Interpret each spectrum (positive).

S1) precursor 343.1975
mz 70.065 intensity 100 <C4H8N+>
mz 173.092 intensity 82 <C7H13N2O3+ loss of C8H14N2O2>
mz 86.096 intensity 18 <C5H12N+>
mz 143.118 intensity 14 <C7H15N2O+>
mz 84.081 intensity 7 <C5H10N+>
mz 297.112 intensity 5
mz 168.065 intensity 4 <C8H10NO3+ loss of C7H17N3O2>
mz 72.081 intensity 4 <C4H10N+>
mz 237.126 intensity 4
mz 270.205 intensity 3
Call: Likely formula C15H26N4O5 ([M+H]+, ion C15H27N4O5+). Elutes at 153 s.
Structure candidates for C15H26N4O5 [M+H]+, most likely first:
- CC(C)CC(NC(=O)CN)C(=O)N1CCCC1C(=O)NCC(=O)O (in silico), p=0.09
- CCC(C)C(NC(=O)CN)C(=O)N1CCCC1C(=O)NCC(=O)O (in silico), p=0.04
- none of these, p=0.87

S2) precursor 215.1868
mz 156.138 intensity 100 <C9H18NO+ loss of CH5N3>
mz 57.070 intensity 79 <C4H9+ loss of C6H14N4O>
mz 114.103 intensity 70 <C5H12N3+ loss of C5H11NO>
mz 72.081 intensity 62 <C4H10N+ loss of C6H13N3O>
mz 86.096 intensity 46 <C5H12N+ loss of C5H11N3O>
mz 155.154 intensity 25 <C9H19N2+ loss of CH4N2O>
mz 215.187 intensity 22 <precursor>
mz 198.160 intensity 19 <C10H20N3O+ loss of NH3>
mz 115.087 intensity 13 <C5H11N2O+ loss of C5H12N2>
mz 97.076 intensity 8 <C5H9N2+ loss of C5H14N2O>
mz 102.091 intensity 6 <C5H12NO+ loss of C5H11N3>
mz 69.070 intensity 4
mz 60.056 intensity 3
mz 55.054 intensity 3
mz 85.065 intensity 3
mz 173.165 intensity 3
mz 98.060 intensity 3
Call: Likely formula C10H22N4O ([M+H]+, ion C10H23N4O+). Elutes at 147 s.
Structure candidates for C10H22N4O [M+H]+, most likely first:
- CC(C)CC(=O)NCCCCNC(=N)N (in silico), p=0.10
- N-[4-(diaminomethylideneamino)butyl]pentanamide, CCCCC(=O)NCCCCNC(=N)N (in silico), p=0.03
- none of these, p=0.87

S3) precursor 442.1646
mz 162.128 intensity 100 <C11H16N+>
mz 136.076 intensity 24 <C8H10NO+>
mz 277.156 intensity 23
mz 95.060 intensity 19 <C5H7N2+>
mz 150.058 intensity 18 <C5H12NO2S+>
mz 122.071 intensity 12 <C6H8N3+>
mz 134.096 intensity 12 <C9H12N+>
mz 279.102 intensity 11 <C18H15O3+ loss of CH13N3O4S>
mz 180.077 intensity 10 <C8H10N3O2+>
mz 160.112 intensity 8 <C11H14N+>
mz 136.087 intensity 7 <C7H10N3+>
mz 70.065 intensity 7 <C4H8N+>
mz 172.112 intensity 7 <C12H14N+>
mz 133.032 intensity 6 <C5H9O2S+>
mz 378.158 intensity 6
mz 104.053 intensity 5 <C4H10NS+>
mz 229.134 intensity 5 <C14H17N2O+>
mz 233.166 intensity 5
mz 147.044 intensity 4
mz 130.050 intensity 3
mz 124.087 intensity 3
mz 231.150 intensity 2
Call: Likely formula C19H27N3O7S ([M+H]+, ion C19H28N3O7S+). Class: Carboxylic acids and derivatives. Elutes at 157 s.
Structure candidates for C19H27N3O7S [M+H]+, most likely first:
- CSCCC(NC(=O)CCC(NC(=O)C(N)Cc1ccc(O)cc1)C(=O)O)C(=O)O (in silico), p=0.16
- Tyr-Glu-Met, CSCCC(NC(=O)C(CCC(=O)O)NC(=O)C(N)Cc1ccc(O)cc1)C(=O)O, p=0.05
- none of these, p=0.79

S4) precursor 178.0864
mz 91.054 intensity 100 <C7H7+ loss of C3H5NO2>
mz 136.076 intensity 80 <C8H10NO+ loss of C2H2O>
mz 119.049 intensity 38 <C8H7O+ loss of C2H5NO>
mz 118.065 intensity 3
mz 107.049 intensity 3
Call: Composition C10H12NO2+; not identified further. Elutes at 152 s.
Structure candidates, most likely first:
- N-[(E)-2-(4-hydroxyphenyl)ethenyl]acetamide, CC(=O)NC=Cc1ccc(O)cc1 as [M+H]+, p=0.19
- N-acetyloctopamine, CC(=O)NCC(O)c1ccc(O)cc1 as [M+H-H2O]+, p=0.03
- none of these, p=0.78

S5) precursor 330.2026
mz 126.092 intensity 100 <C7H12NO+>
mz 84.081 intensity 76 <C5H10N+>
mz 118.087 intensity 11 <C5H12NO2+>
mz 101.060 intensity 9 <C5H9O2+>
mz 213.125 intensity 8
mz 100.076 intensity 3
mz 70.065 intensity 3
Call: Likely formula C15H27N3O5 ([M+H]+, ion C15H28N3O5+). Class: Carboxylic acids and derivatives. Elutes at 143 s.
Structure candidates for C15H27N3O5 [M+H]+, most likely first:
- CC(=O)NCCCCC(NC(C)=O)C(=O)NC(C(=O)O)C(C)C (in silico), p=0.14
- none of these, p=0.86

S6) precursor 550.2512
mz 203.103 intensity 100 <C8H15N2O4+>
mz 191.118 intensity 35 <C11H15N2O+>
mz 120.080 intensity 21 <C8H10N+>
mz 106.049 intensity 11 <C3H8NO3+>
mz 219.113 intensity 10 <C12H15N2O2+>
mz 209.092 intensity 7 <C10H13N2O3+>
mz 203.124 intensity 4
mz 185.093 intensity 4
mz 181.098 intensity 3
mz 348.154 intensity 3
mz 314.136 intensity 3
mz 233.753 intensity 3
mz 84.044 intensity 3
mz 247.295 intensity 2
Call: Likely formula C25H35N5O9 ([M+H]+, ion C25H36N5O9+). Class: Polypeptides. Elutes at 157 s.
Structure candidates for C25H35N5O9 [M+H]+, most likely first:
- CC(N)C(=O)NC(Cc1ccccc1)C(=O)NC(CCC(=O)O)C(=O)N1CCCC1C(=O)NC(CO)C(=O)O (in silico), p=0.15
- CC(NC(=O)C(N)Cc1ccccc1)C(=O)NC(CCC(=O)O)C(=O)N1CCCC1C(=O)NC(CO)C(=O)O (in silico), p=0.03
- none of these, p=0.82

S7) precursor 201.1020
mz 83.060 intensity 100 <C4H7N2+ loss of C8H6O>
mz 201.102 intensity 35 <precursor>
mz 91.054 intensity 16 <C7H7+ loss of C5H6N2O>
mz 103.054 intensity 6 <C8H7+ loss of C4H6N2O>
mz 186.079 intensity 6
mz 131.049 intensity 5 <C9H7O+ loss of C3H6N2>
mz 90.947 intensity 4
mz 114.948 intensity 3
mz 84.044 intensity 3
mz 56.049 intensity 3
mz 132.081 intensity 3
mz 173.107 intensity 3
mz 86.096 intensity 3
mz 185.071 intensity 3
mz 95.060 intensity 3
mz 158.096 intensity 2
mz 123.055 intensity 2
Call: Composition C12H13N2O+; not identified further. Elutes at 146 s.

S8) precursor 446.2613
mz 173.092 intensity 100 <C7H13N2O3+>
mz 145.097 intensity 98 <C6H13N2O2+>
mz 244.129 intensity 67 <C10H18N3O4+>
mz 86.096 intensity 59 <C5H12N+>
mz 157.133 intensity 47 <C8H17N2O+>
mz 203.139 intensity 25 <C9H19N2O3+>
mz 185.128 intensity 18 <C9H17N2O2+>
mz 84.081 intensity 16 <C5H10N+>
mz 199.108 intensity 15 <C9H15N2O3+>
mz 74.060 intensity 13 <C3H8NO+>
mz 101.071 intensity 12 <C4H9N2O+>
mz 70.065 intensity 12 <C4H8N+>
mz 129.102 intensity 12 <C6H13N2O+>
mz 84.044 intensity 9 <C4H6NO+>
mz 154.086 intensity 8 <C8H12NO2+>
mz 171.113 intensity 6 <C8H15N2O2+>
mz 357.211 intensity 5
mz 226.121 intensity 5
mz 81.946 intensity 5
mz 224.990 intensity 5
Call: Likely formula C19H35N5O7 ([M+H]+, ion C19H36N5O7+). Elutes at 151 s.

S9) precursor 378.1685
mz 150.058 intensity 100 <C5H12NO2S+>
mz 72.081 intensity 84 <C4H10N+>
mz 133.032 intensity 49 <C5H9O2S+>
mz 279.101 intensity 41 <C10H19N2O5S+ loss of C5H9NO>
mz 104.053 intensity 32 <C4H10NS+>
mz 84.044 intensity 12 <C4H6NO+>
mz 281.111 intensity 11
mz 378.165 intensity 11 <precursor>
mz 130.050 intensity 10 <C5H8NO3+>
mz 184.058 intensity 9
mz 237.085 intensity 9
mz 216.069 intensity 7 <C9H14NO3S+ loss of C6H14N2O3>
mz 168.066 intensity 7 <C8H10NO3+>
mz 262.074 intensity 6 <C10H16NO5S+ loss of C5H12N2O>
mz 247.129 intensity 6 <C10H19N2O5+ loss of C5H9NOS>
mz 122.060 intensity 4 <C7H8NO+>
mz 284.161 intensity 4
mz 229.119 intensity 3
mz 235.106 intensity 3
mz 138.053 intensity 3
mz 70.065 intensity 3
mz 102.055 intensity 3
Call: Likely formula C15H27N3O6S ([M+H]+, ion C15H28N3O6S+). Elutes at 143 s.
Structure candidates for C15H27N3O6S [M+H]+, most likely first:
- CSCCC(NC(=O)CCC(NC(=O)C(N)C(C)C)C(=O)O)C(=O)O (in silico), p=0.22
- none of these, p=0.78

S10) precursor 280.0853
mz 56.049 intensity 100 <C3H6N+>
mz 85.028 intensity 75 <C4H5O2+ loss of C6H13NO4S>
mz 133.032 intensity 63 <C5H9O2S+ loss of C5H9NO4>
mz 104.053 intensity 62 <C4H10NS+ loss of C6H8O6>
mz 150.058 intensity 34 <C5H12NO2S+ loss of C5H6O4>
mz 61.010 intensity 24 <C2H5S+>
mz 57.033 intensity 12 <C3H5O+>
mz 102.055 intensity 12 <C4H8NO2+ loss of C6H10O4S>
mz 130.050 intensity 6 <C5H8NO3+ loss of C5H10O3S>
mz 87.026 intensity 5 <C4H7S+ loss of C6H11NO6>
mz 131.034 intensity 5 <C5H7O4+ loss of C5H11NO2S>
mz 186.076 intensity 4
mz 74.060 intensity 3
mz 122.060 intensity 3
mz 232.082 intensity 2
mz 168.066 intensity 2
mz 140.071 intensity 2
Call: Likely formula C10H17NO6S ([M+H]+, ion C10H18NO6S+). Class: Carboxylic acids and derivatives. Elutes at 152 s.
Structure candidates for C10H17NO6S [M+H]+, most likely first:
- CSCCC(NC(=O)CCC(O)C(=O)O)C(=O)O (in silico), p=0.20
- none of these, p=0.80

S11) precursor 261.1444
mz 86.096 intensity 100 <C5H12N+ loss of C6H9NO5>
mz 84.044 intensity 58 <C4H6NO+ loss of C7H15NO4>
mz 132.102 intensity 24 <C6H14NO2+ loss of C5H7NO3>
mz 130.050 intensity 10 <C5H8NO3+ loss of C6H13NO2>
mz 198.112 intensity 6 <C10H16NO3+ loss of CH5NO2>
mz 86.060 intensity 5 <C4H8NO+ loss of C7H13NO4>
mz 142.050 intensity 4
mz 120.081 intensity 3
mz 114.055 intensity 3
mz 244.118 intensity 2
mz 152.107 intensity 2
Call: Composition C11H21N2O5+; not identified further. Possibly formed in the source. Elutes at 158 s.

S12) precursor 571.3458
mz 126.091 intensity 100 <C7H12NO+>
mz 213.124 intensity 96 <C10H17N2O3+>
mz 84.081 intensity 95 <C5H10N+>
mz 359.228 intensity 74 <C16H31N4O5+>
mz 189.123 intensity 60 <C8H17N2O3+>
mz 383.228 intensity 28 <C18H31N4O5+ loss of C8H16N2O3>
mz 129.102 intensity 28 <C6H13N2O+>
mz 171.113 intensity 21 <C8H15N2O2+>
mz 185.129 intensity 8 <C9H17N2O2+>
mz 341.217 intensity 5
mz 365.218 intensity 5
mz 153.102 intensity 4
Call: Likely formula C26H46N6O8 ([M+H]+, ion C26H47N6O8+). Elutes at 157 s.
Structure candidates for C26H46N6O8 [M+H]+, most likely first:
- CC(=O)NCCCCC(NC(=O)C(CCCCNC(C)=O)NC(=O)C(CCCCNC(C)=O)NC(C)=O)C(=O)O, p=0.49
- 2,6-bis(2,6-diacetamidohexanoylamino)hexanoic acid, CC(=O)NCCCCC(NC(C)=O)C(=O)NCCCCC(NC(=O)C(CCCCNC(C)=O)NC(C)=O)C(=O)O, p=0.06
- none of these, p=0.45

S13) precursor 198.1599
mz 155.154 intensity 100 <C9H19N2+ loss of HNCO>
mz 114.102 intensity 96 <C5H12N3+ loss of C5H8O>
mz 57.070 intensity 42 <C4H9+ loss of C6H11N3O>
mz 72.080 intensity 37 <C4H10N+ loss of C6H10N2O>
mz 198.160 intensity 18 <precursor>
mz 84.044 intensity 15 <C4H6NO+ loss of C6H14N2>
mz 86.096 intensity 12 <C5H12N+ loss of C5H8N2O>
mz 55.054 intensity 12 <C4H7+ loss of C6H13N3O>
mz 156.138 intensity 11 <C9H18NO+ loss of CH2N2>
mz 115.086 intensity 10 <C5H11N2O+ loss of C5H9N>
mz 97.076 intensity 9 <C5H9N2+ loss of C5H11NO>
mz 126.115 intensity 8
mz 98.060 intensity 7 <C5H8NO+ loss of C5H12N2>
mz 69.070 intensity 7 <C5H9+ loss of C5H11N3O>
mz 70.065 intensity 6 <C4H8N+ loss of C6H12N2O>
mz 96.044 intensity 5 <C5H6NO+ loss of C5H14N2>
mz 68.049 intensity 5 <C4H6N+ loss of C6H14N2O>
mz 152.107 intensity 5 <C9H14NO+ loss of CH6N2>
mz 125.107 intensity 5 <C7H13N2+ loss of C3H7NO>
mz 84.081 intensity 4 <C5H10N+ loss of C5H10N2O>
mz 95.060 intensity 3
mz 152.071 intensity 3
Call: Composition C10H20N3O+; not identified further. Another ion of the same compound would help confirm this. Elutes at 147 s.

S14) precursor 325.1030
mz 233.092 intensity 100 <C12H13N2O3+ loss of C2H4O4>
mz 261.087 intensity 72 <C13H13N2O4+ loss of CH2O2 + H2O>
mz 195.076 intensity 20 <C9H11N2O3+ loss of C5H6O4>
mz 307.093 intensity 11 <C14H15N2O6+ loss of H2O>
mz 187.086 intensity 6 <C11H11N2O+ loss of C3H6O6>
mz 215.082 intensity 6 <C12H11N2O2+ loss of C2H6O5>
mz 325.102 intensity 5 <precursor>
mz 85.028 intensity 4 <C4H5O2+>
mz 149.071 intensity 4 <C8H9N2O+ loss of C6H8O6>
mz 279.098 intensity 4 <C13H15N2O5+ loss of CH2O2>
mz 104.049 intensity 4 <C7H6N+>
mz 70.065 intensity 4
mz 84.080 intensity 2
mz 139.098 intensity 2
mz 132.045 intensity 2
Call: Likely formula C14H16N2O7 ([M+H]+, ion C14H17N2O7+). Class: Carboxylic acids and derivatives. Elutes at 156 s.

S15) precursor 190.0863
mz 130.065 intensity 100 <C9H8N+ loss of C2H4O2>
mz 144.081 intensity 79 <C10H10N+ loss of CH2O2>
mz 118.065 intensity 43 <C8H8N+ loss of C3H4O2>
mz 162.055 intensity 23
mz 73.028 intensity 9
mz 117.070 intensity 8 <C9H9+ loss of C2H3NO2>
mz 172.076 intensity 8 <C11H10NO+ loss of H2O>
mz 132.081 intensity 7 <C9H10N+ loss of C2H2O2>
mz 143.073 intensity 6
mz 190.086 intensity 5 <precursor>
mz 131.073 intensity 3
mz 160.076 intensity 3 <C10H10NO+ loss of CH2O>
mz 91.054 intensity 3 <C7H7+ loss of C4H5NO2>
mz 69.033 intensity 2
mz 117.057 intensity 2
mz 115.054 intensity 2 <C9H7+ loss of C2H5NO2>
Call: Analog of Indolelactic acid (O=C(O)C(O)Cc1c[nH]c2ccccc12); mass difference -15.9949, -O. Formula C11H11NO2, [M+H]+. The scaffold is a hypothesis. Elutes at 158 s.

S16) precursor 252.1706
mz 193.134 intensity 100 <C11H17N2O+ loss of C2H5NO>
mz 165.102 intensity 98 <C9H13N2O+ loss of C4H9NO>
mz 252.171 intensity 44 <precursor>
mz 84.080 intensity 33 <C5H10N+ loss of C8H12N2O2>
mz 120.081 intensity 30 <C8H10N+ loss of C5H12N2O2>
mz 134.096 intensity 14 <C9H12N+ loss of C4H10N2O2>
mz 169.097 intensity 12 <C8H13N2O2+ loss of C5H9N>
mz 70.065 intensity 9 <C4H8N+ loss of C9H14N2O2>
mz 210.159 intensity 9 <C11H20N3O+ loss of C2H2O>
mz 122.060 intensity 8 <C7H8NO+ loss of C6H14N2O>
mz 165.901 intensity 7
Call: Composition C13H22N3O2+; not identified further. Another ion of the same compound would help confirm this. Elutes at 145 s.

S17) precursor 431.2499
mz 217.119 intensity 100 <C9H17N2O4+>
mz 70.065 intensity 65 <C4H8N+>
mz 187.144 intensity 27 <C9H19N2O2+>
mz 173.092 intensity 5 <C7H13N2O3+>
mz 86.096 intensity 5 <C5H12N+>
mz 199.108 intensity 5 <C9H15N2O3+>
mz 147.076 intensity 3
mz 101.071 intensity 3
mz 72.080 intensity 3
mz 130.050 intensity 2
mz 217.094 intensity 2
Call: Likely formula C19H34N4O7 ([M+H]+, ion C19H35N4O7+). Elutes at 154 s.
Structure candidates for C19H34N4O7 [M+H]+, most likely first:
- CCC(C)C(N)C(=O)NC(C(=O)N1CCCC1C(=O)NC(C(=O)O)C(C)O)C(C)O (in silico), p=0.20
- none of these, p=0.80

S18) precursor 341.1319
mz 212.053 intensity 100 <C7H11NNaO5+ loss of C6H11NO2>
mz 170.079 intensity 30 <C6H13NNaO3+ loss of C7H9NO4>
mz 341.132 intensity 25 <precursor>
mz 194.042 intensity 18 <C7H9NNaO4+ loss of C6H13NO3>
mz 86.096 intensity 16 <C5H12N+>
mz 84.080 intensity 11 <C5H10N+>
mz 70.065 intensity 10 <C4H8N+>
mz 192.099 intensity 4 <C9H15NNaO2+ loss of C4H7NO5>
mz 212.030 intensity 4
mz 124.074 intensity 3
mz 134.096 intensity 3
mz 299.798 intensity 3
mz 282.278 intensity 3
mz 185.227 intensity 3
mz 101.133 intensity 3
Call: Likely formula C13H22N2O7 ([M+Na]+, ion C13H22N2NaO7+). Class: Carboxylic acids and derivatives. Elutes at 148 s.

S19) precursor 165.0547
mz 95.049 intensity 100 <C6H7O+ loss of C3H2O2>
mz 123.091 intensity 64
mz 123.044 intensity 53 <C7H7O2+ loss of C2H2O>
mz 122.084 intensity 41
mz 119.049 intensity 38 <C8H7O+ loss of CH2O2>
mz 91.054 intensity 31 <C7H7+ loss of C2H2O3>
mz 136.100 intensity 8
mz 77.038 intensity 7 <C6H5+ loss of C3H4O3>
mz 103.054 intensity 5 <C8H7+ loss of CH2O3>
mz 109.065 intensity 5 <C7H9O+ loss of C2O2>
mz 147.092 intensity 5
mz 135.092 intensity 5
mz 147.044 intensity 3
mz 63.006 intensity 3
mz 65.038 intensity 2
mz 121.076 intensity 2
mz 132.068 intensity 2
mz 67.054 intensity 2
mz 53.039 intensity 2
mz 79.054 intensity 2
mz 93.069 intensity 2
Call: Composition C9H9O3+; not identified further. Elutes at 152 s.

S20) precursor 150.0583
mz 56.049 intensity 100 <C3H6N+ loss of C2H6O2S>
mz 61.010 intensity 69 <C2H5S+ loss of C3H7NO2>
mz 87.026 intensity 9 <C4H7S+ loss of CH5NO2>
mz 104.053 intensity 8 <C4H10NS+ loss of CH2O2>
mz 133.032 intensity 6 <C5H9O2S+ loss of NH3>
mz 102.055 intensity 6 <C4H8NO2+ loss of CH4S>
mz 122.060 intensity 6
mz 74.023 intensity 5 <C2H4NO2+ loss of C3H8S>
mz 67.935 intensity 5
mz 74.060 intensity 4 <C3H8NO+ loss of C2H4OS>
mz 94.065 intensity 3
mz 109.052 intensity 2
Call: Methionine, C5H11NO2S, [M+H]+, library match (level 2). SMILES CSCCC(N)C(=O)O. Elutes at 154 s.

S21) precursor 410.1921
mz 120.081 intensity 100 <C8H10N+>
mz 134.081 intensity 86 <C5H12NO3+>
mz 88.075 intensity 34 <C4H10NO+>
mz 263.124 intensity 27 <C10H19N2O6+ loss of C9H9NO>
mz 102.055 intensity 9 <C4H8NO2+>
mz 277.118 intensity 9 <C14H17N2O4+ loss of C5H11NO3>
mz 168.066 intensity 8 <C8H10NO3+>
mz 84.044 intensity 7 <C4H6NO+>
mz 130.049 intensity 6 <C5H8NO3+>
mz 131.049 intensity 5 <C9H7O+>
mz 70.065 intensity 5 <C4H8N+>
mz 295.128 intensity 5 <C14H19N2O5+ loss of C5H9NO2>
mz 162.092 intensity 5 <C10H12NO+>
mz 410.194 intensity 4 <precursor>
mz 200.091 intensity 4 <C9H14NO4+>
mz 136.075 intensity 4
mz 165.102 intensity 4
mz 332.160 intensity 4
mz 186.092 intensity 3
mz 247.129 intensity 3
mz 152.055 intensity 3
mz 246.099 intensity 3
Call: Likely formula C19H27N3O7 ([M+H]+, ion C19H28N3O7+). Elutes at 154 s.

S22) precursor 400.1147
mz 269.075 intensity 100 <C9H14N2NaO6+ loss of C5H9NOS>
mz 223.069 intensity 63 <C8H12N2NaO4+ loss of C6H11NO3S>
mz 251.064 intensity 49 <C9H12N2NaO5+ loss of C5H11NO2S>
mz 70.065 intensity 41 <C4H8N+>
mz 400.116 intensity 38 <precursor>
mz 140.032 intensity 31 <C4H7NNaO3+>
mz 229.155 intensity 24 <C11H21N2O3+ loss of C3H2NNaO4S>
mz 238.051 intensity 24 <C9H13NNaO3S+ loss of C5H10N2O4>
mz 152.032 intensity 18 <C5H7NNaO3+>
mz 172.040 intensity 11 <C5H11NNaO2S+>
mz 194.061 intensity 9 <C8H13NNaOS+>
mz 255.076 intensity 8 <C9H16N2NaO3S+ loss of C5H7NO4>
mz 95.060 intensity 8 <C5H7N2+>
mz 143.081 intensity 8 <C6H11N2O2+>
mz 207.076 intensity 7 <C10H11N2O3+ loss of C4H12NNaO4S>
mz 301.085 intensity 7 <C12H17N2O5S+ loss of C2H6NNaO2>
mz 224.104 intensity 7
mz 283.073 intensity 6 <C10H16N2NaO4S+ loss of C4H7NO3>
mz 170.042 intensity 6 <C5H9NNaO4+>
mz 104.052 intensity 6 <C4H10NS+>
mz 127.086 intensity 5 <C6H11N2O+>
mz 84.080 intensity 4 <C5H10N+>
Call: Likely formula C14H23N3O7S ([M+Na]+, ion C14H23N3NaO7S+). Class: Carboxylic acids and derivatives. Another ion of the same compound would help confirm this. Elutes at 156 s.

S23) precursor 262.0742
mz 56.049 intensity 100 <C3H6N+>
mz 61.010 intensity 52 <C2H5S+>
mz 104.053 intensity 43 <C4H10NS+ loss of C6H6O5>
mz 85.028 intensity 21 <C4H5O2+ loss of C6H11NO3S>
mz 133.032 intensity 15 <C5H9O2S+ loss of C5H7NO3>
mz 100.075 intensity 13 <C5H10NO+ loss of C5H6O4S>
mz 168.065 intensity 12 <C8H10NO3+ loss of C2H6O2S>
mz 120.081 intensity 9 <C8H10N+ loss of C2H6O5S>
mz 121.084 intensity 9
mz 130.050 intensity 6 <C5H8NO3+ loss of C5H8O2S>
mz 87.026 intensity 6 <C4H7S+ loss of C6H9NO5>
mz 70.065 intensity 3
mz 84.081 intensity 3
mz 57.033 intensity 3
mz 114.054 intensity 3
mz 216.069 intensity 3
mz 86.096 intensity 3
mz 229.126 intensity 2
mz 72.081 intensity 2
Call: Composition C10H16NO5S+; not identified further. Class: Carboxylic acids and derivatives. Elutes at 154 s.
Structure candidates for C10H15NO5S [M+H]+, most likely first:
- CSCCC(NC(=O)C1CCC(=O)O1)C(=O)O (in silico), p=0.05
- CSCCC(NC(=O)C1=COCCO1)C(=O)O, p=0.05
- CSCCC(NC(=O)CCC(=O)C=O)C(=O)O (in silico), p=0.04
- none of these, p=0.86

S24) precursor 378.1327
mz 150.058 intensity 100 <C5H12NO2S+>
mz 133.032 intensity 62 <C5H9O2S+>
mz 104.053 intensity 43 <C4H10NS+>
mz 216.069 intensity 42 <C9H14NO3S+ loss of C5H10N2O4>
mz 168.065 intensity 42 <C8H10NO3+>
mz 84.044 intensity 34 <C4H6NO+>
mz 130.050 intensity 32 <C5H8NO3+>
mz 100.039 intensity 31 <C4H6NO2+>
mz 102.055 intensity 26 <C4H8NO2+>
mz 122.060 intensity 25 <C7H8NO+>
mz 279.101 intensity 19 <C10H19N2O5S+ loss of C4H5NO2>
mz 72.044 intensity 14 <C3H6NO+>
mz 170.063 intensity 10 <C8H12NOS+>
mz 131.016 intensity 8 <C5H7O2S+>
mz 86.060 intensity 8 <C4H8NO+>
mz 170.045 intensity 7 <C7H8NO4+>
mz 262.074 intensity 5 <C10H16NO5S+ loss of C4H8N2O2>
mz 229.082 intensity 4
mz 187.071 intensity 3
mz 114.055 intensity 2
mz 198.058 intensity 2
mz 142.050 intensity 2
Call: Likely formula C14H23N3O7S ([M+H]+, ion C14H24N3O7S+). Elutes at 156 s.
Structure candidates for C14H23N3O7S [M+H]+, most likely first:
- CSCCC(NC(=O)CCC(NC(=O)CNC(C)=O)C(=O)O)C(=O)O (in silico), p=0.19
- none of these, p=0.81

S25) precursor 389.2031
mz 86.096 intensity 100 <C5H12N+>
mz 132.102 intensity 61 <C6H14NO2+>
mz 169.061 intensity 32 <C7H9N2O3+>
mz 203.139 intensity 23 <C9H19N2O3+ loss of C7H10N2O4>
mz 187.071 intensity 20 <C7H11N2O4+>
mz 84.044 intensity 17 <C4H6NO+>
mz 141.066 intensity 14 <C6H9N2O2+>
mz 101.071 intensity 8 <C4H9N2O+>
mz 159.076 intensity 8 <C6H11N2O3+>
mz 102.055 intensity 7 <C4H8NO2+>
mz 212.103 intensity 6 <C9H14N3O3+ loss of C7H15NO4>
mz 157.133 intensity 6 <C8H17N2O+>
mz 258.108 intensity 5 <C10H16N3O5+ loss of C6H13NO2>
mz 113.071 intensity 4
mz 129.102 intensity 3
mz 134.096 intensity 3
mz 84.080 intensity 3
mz 240.098 intensity 3
mz 70.065 intensity 2
Call: Likely formula C16H28N4O7 ([M+H]+, ion C16H29N4O7+). Elutes at 150 s.

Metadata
Species: Amycolatopsis japonicum
MS platform: Orbitrap ID-X
Preparation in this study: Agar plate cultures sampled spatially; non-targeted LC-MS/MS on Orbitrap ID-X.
Genotype: EDDS gene deletion mutant
Setting: agar plate
Project: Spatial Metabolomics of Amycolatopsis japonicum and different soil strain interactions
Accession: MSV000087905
